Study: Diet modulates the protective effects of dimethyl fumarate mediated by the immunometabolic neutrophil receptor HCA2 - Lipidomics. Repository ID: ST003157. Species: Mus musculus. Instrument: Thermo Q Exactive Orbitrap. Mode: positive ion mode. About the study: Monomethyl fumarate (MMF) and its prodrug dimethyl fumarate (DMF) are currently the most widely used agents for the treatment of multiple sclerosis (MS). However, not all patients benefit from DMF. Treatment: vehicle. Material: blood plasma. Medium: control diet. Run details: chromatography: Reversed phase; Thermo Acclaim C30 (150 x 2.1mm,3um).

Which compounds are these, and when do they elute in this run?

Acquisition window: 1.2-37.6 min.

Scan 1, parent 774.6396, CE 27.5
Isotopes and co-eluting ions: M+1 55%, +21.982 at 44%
55.033:2.7
76.006:2.7
86.097:3.6
90.895:2.3
91.954:8.3
176.159:2.8
184.074:100.0 C5H15NO4P+
243.755:2.4
448.159:2.7
527.606:3.4
633.582:5.1 C41H77O4+ loss of C3H12NO3P
Result: [M+H]+ of PC O-36:1, C44H88NO7P (rule-based lipid annotation). tR 15.4 min.

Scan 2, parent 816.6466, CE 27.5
86.097:4.8 C5H12N+
184.074:100.0 C5H15NO4P+
185.077:29.0
186.078:22.0
187.082:2.2
Result: Likely formula C46H90NO8P ([M+H]+, ion C46H91NO8P+). Likely class: Glycerophospholipids. tR 14.8 min.

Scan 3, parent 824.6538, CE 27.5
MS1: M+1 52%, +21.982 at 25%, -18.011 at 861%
86.097:5.7 C5H12N+
91.949:4.0
146.983:4.3
184.074:100.0 C5H15NO4P+
Result: [M+H]+ of PC O-40:4, C48H90NO7P. tR 15.4 min.

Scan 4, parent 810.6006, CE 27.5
86.097:26.5 C5H12N+
87.100:2.9
91.953:5.1
97.101:2.5
121.042:2.9
146.982:25.3
184.074:100.0 C5H15NO4P+
204.092:2.6
264.269:9.6 C18H34N+
533.887:2.4
626.585:7.8
627.591:61.8 C39H79O5+ loss of C7H6NO3P
751.582:21.1
Result: Likely formula C46H84NO8P ([M+H]+, ion C46H85NO8P+). Likely class: Glycerophospholipids. tR 15.5 min.

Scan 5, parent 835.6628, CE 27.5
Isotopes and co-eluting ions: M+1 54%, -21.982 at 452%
86.097:24.1 C5H12N+
91.952:2.2
146.982:20.1 C2H5NaO4P+
612.606:3.1
652.603:100.0
776.595:27.1 C44H84NNaO6P+ loss of C3H9N
835.664:3.9 C47H93N2NaO6P+ (precursor)
Result: [M+Na]+ of SM 42:2;O2, C47H93N2O6P. tR 14.9 min.

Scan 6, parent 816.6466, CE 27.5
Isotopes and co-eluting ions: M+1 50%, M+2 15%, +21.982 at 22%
86.097:4.1 C5H12N+
184.074:100.0 C5H15NO4P+
185.078:2.8
Result: phosphatidylcholine; PC 38:1; C46H90NO8P; [M+H]+. Sum composition; the individual chains are not resolved. tR 15.2 min.

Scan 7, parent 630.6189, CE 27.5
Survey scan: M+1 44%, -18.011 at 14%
252.269:10.8 C17H34N+
264.269:100.0 C18H34N+
282.280:15.4 C18H36NO+
Result: Cer 18:1;O2/24:1, C42H81NO3, [M+H-H2O]+; ceramide by its class-specific fragments. Double-bond positions are not determined. tR 15.3 min.

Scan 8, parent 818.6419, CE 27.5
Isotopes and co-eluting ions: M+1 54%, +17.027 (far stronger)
86.097:5.2 C5H12N+
91.953:5.7
184.074:100.0
185.077:3.3
186.079:2.6
Result: Composition C47H90NNaO6P+; not identified further. Another ion of the same compound would help confirm this. tR 14.7 min.

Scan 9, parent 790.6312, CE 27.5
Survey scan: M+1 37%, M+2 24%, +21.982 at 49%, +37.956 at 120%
86.097:4.2 C5H12N+
91.949:3.2
91.954:2.2
184.074:100.0 C5H15NO4P+
185.077:5.6
Result: PC 36:0, C44H88NO8P, [M+H]+; phosphatidylcholine by its class-specific fragments. Sum composition; the individual chains are not resolved. tR 14.7 min.

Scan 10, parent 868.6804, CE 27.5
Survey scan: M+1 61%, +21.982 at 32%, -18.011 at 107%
86.096:6.8 C5H12N+
91.948:11.0
91.954:20.6
96.130:5.1
104.108:6.3 C5H14NO+
158.043:5.4
184.074:100.0 C5H15NO4P+
219.278:5.4
366.430:6.5
529.515:6.2
774.013:6.1
Result: Level 3: PC 42:3 | C50H94NO8P | [M+H]+. Only the total of carbons and double bonds is known. tR 15.3 min.

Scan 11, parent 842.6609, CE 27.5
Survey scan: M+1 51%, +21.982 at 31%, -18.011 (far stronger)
86.097:7.1 C5H12N+
91.952:22.5
146.983:5.9
184.074:100.0 C5H15NO4P+
271.054:4.5
282.131:4.9
452.212:5.3
556.536:4.5
602.240:4.6
779.702:6.1
Result: Likely formula C48H92NO8P ([M+H]+, ion C48H93NO8P+). Likely class: Glycerophospholipids. tR 14.9 min.

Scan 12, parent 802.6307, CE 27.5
86.097:3.9
91.954:3.5
120.967:6.2
164.009:9.6
184.074:100.0 C5H15NO4P+
185.078:6.9
186.079:4.2
335.332:2.0
463.220:3.0
661.551:3.8
759.530:2.4
Result: Likely formula C45H88NO8P ([M+H]+, ion C45H89NO8P+). Likely class: Glycerophospholipids. tR 14.8 min.

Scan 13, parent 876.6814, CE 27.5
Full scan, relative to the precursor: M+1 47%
86.097:4.0 C5H12N+
91.949:2.0
184.074:100.0 C5H15NO4P+
Result: Level 3: PC O-44:6 | C52H94NO7P | [M+H]+. tR 14.8 min.

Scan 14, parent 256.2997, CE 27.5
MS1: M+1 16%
60.081:1.4 C3H10N+ loss of C14H28
91.950:1.0
256.301:100.0 C17H38N+ (precursor)
Result: Trimethyltetradecylammonium, CCCCCCCCCCCCCC[N+](C)(C)C or a close isomer (C17H38N, [M]+). Likely class: Organonitrogen compounds. tR 15.4 min.
Chance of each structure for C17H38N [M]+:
- Trimethyltetradecylammonium, CCCCCCCCCCCCCC[N+](C)(C)C: 0.92
- other: 0.08

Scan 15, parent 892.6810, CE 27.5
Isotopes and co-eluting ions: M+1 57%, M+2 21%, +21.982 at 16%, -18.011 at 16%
86.097:5.4 C5H12N+
91.953:5.3
184.074:100.0 C5H15NO4P+
627.584:2.1
Result: Fragments are those of a phosphatidylcholine. Mass fits PC 44:5, C52H94NO8P, as [M+H]+. Only the total of carbons and double bonds is known. tR 15.3 min.

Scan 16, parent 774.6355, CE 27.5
86.097:3.2
91.058:6.4
149.045:5.7
167.056:16.6
168.057:3.7
184.074:100.0 C5H15NO4P+
221.085:6.5
225.044:22.1
226.044:7.0
227.042:5.8
239.096:34.8
240.096:9.7
241.093:9.2
295.104:3.5
297.103:2.8
299.062:12.2
300.064:5.1
301.060:7.7
Result: [M+H]+ of PC O-36:1, C44H88NO7P. tR 15.0 min.

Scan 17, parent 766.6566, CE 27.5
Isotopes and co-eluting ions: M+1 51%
252.269:9.8 C17H34N+
264.269:100.0 C18H34N+
282.280:8.4 C18H36NO+
340.359:2.5
588.608:2.7
Result: Likely formula C46H89NO8 ([M+H-H2O]+, ion C46H88NO7+). Likely class: Sphingolipids. tR 15.5 min.

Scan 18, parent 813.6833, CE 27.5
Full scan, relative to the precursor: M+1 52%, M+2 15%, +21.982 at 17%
86.097:4.3 C5H12N+
184.074:100.0 C5H15NO4P+
Result: [M+H]+ of SM 42:2;O2, C47H93N2O6P. tR 14.9 min.

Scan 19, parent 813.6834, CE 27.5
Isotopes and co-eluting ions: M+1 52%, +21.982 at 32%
86.097:3.5
184.074:100.0 C5H15NO4P+
Result: Likely formula C47H93N2O6P ([M+H]+, ion C47H94N2O6P+). Likely class: Sphingolipids. tR 15.2 min.

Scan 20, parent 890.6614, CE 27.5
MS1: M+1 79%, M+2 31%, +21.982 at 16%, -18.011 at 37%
71.086:3.3
86.096:4.9 C5H12N+
91.954:9.4
146.982:3.6
159.084:2.2
184.074:100.0 C5H15NO4P+
428.206:2.7
433.447:2.9
617.588:3.3
763.566:6.0 C45H80O7P+ loss of C7H13NO
819.569:3.1
Result: [M+H]+ of PC 44:6, C52H92NO8P. tR 15.1 min.

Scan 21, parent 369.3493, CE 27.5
75.018:16.8
76.961:17.9
91.949:26.3
97.984:16.8
133.102:20.7 C10H13+
135.118:29.9 C10H15+
147.117:43.8 C11H15+
161.133:25.0 C12H17+
291.201:19.9
369.352:100.0 C27H45+ (precursor)
Result: Composition C27H45+; not identified further. May be an in-source fragment. tR 14.9 min.

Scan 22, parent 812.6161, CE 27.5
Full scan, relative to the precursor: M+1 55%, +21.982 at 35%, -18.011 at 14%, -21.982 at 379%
86.097:11.1 C5H12N+
91.949:9.1
110.985:4.4 CH4O4P+
146.982:31.4
184.074:100.0 C5H15NO4P+
226.950:3.8
552.201:3.8
607.569:5.0 C39H75O4+
Result: Likely formula C46H86NO8P ([M+H]+, ion C46H87NO8P+). Likely class: Glycerophospholipids. tR 15.4 min.

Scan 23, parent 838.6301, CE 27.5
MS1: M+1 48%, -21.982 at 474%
69.070:3.1
86.097:39.0 C5H12N+
91.949:7.9
95.086:5.8 C7H11+
146.982:100.0 C2H5NaO4P+
184.074:36.8
286.692:3.5
469.560:3.2
625.249:3.0
626.717:4.0
633.585:15.9
655.561:43.3
779.559:10.2 C43H81NaO8P+ loss of C3H9N
Result: [M+Na]+ of PC 38:1, C46H90NO8P. Another ion of the same compound would help confirm this. tR 15.2 min.

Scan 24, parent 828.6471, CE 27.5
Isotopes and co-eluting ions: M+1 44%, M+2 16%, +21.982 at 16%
86.097:4.6 C5H12N+
184.074:100.0 C5H15NO4P+
185.078:2.7
Result: Composition C47H91NO8P+; not identified further. Likely class: Glycerophospholipids. tR 14.8 min.

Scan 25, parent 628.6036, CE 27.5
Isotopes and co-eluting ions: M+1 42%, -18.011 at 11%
91.951:22.8
166.906:4.1
250.253:8.3 C17H32N+
252.271:8.8 C17H34N+
262.254:94.2 C18H32N+
264.269:100.0 C18H34N+
280.265:18.4 C18H34NO+
282.280:15.8 C18H36NO+
Result: [M+H-H2O]+ of Cer 42:3;O2, C42H79NO3 (rule-based lipid annotation). tR 15.3 min.

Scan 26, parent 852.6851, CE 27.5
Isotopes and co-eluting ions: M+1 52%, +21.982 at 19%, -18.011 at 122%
86.097:4.0 C5H12N+
91.950:5.3
91.955:2.3
125.970:2.1
184.074:100.0 C5H15NO4P+
311.950:2.0
546.917:2.1
610.395:2.0
Result: Lipid: PC O-42:4 (C50H94NO7P, [M+H]+). tR 15.4 min.

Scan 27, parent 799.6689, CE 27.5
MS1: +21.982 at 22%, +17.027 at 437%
86.097:3.8
91.953:2.1
184.074:100.0 C5H15NO4P+
185.077:2.0
Result: Fragments are those of a sphingomyelin. Mass fits SM 41:2;O2, C46H91N2O6P, as [M+H]+. Only the total of carbons and double bonds is known. tR 15.0 min.
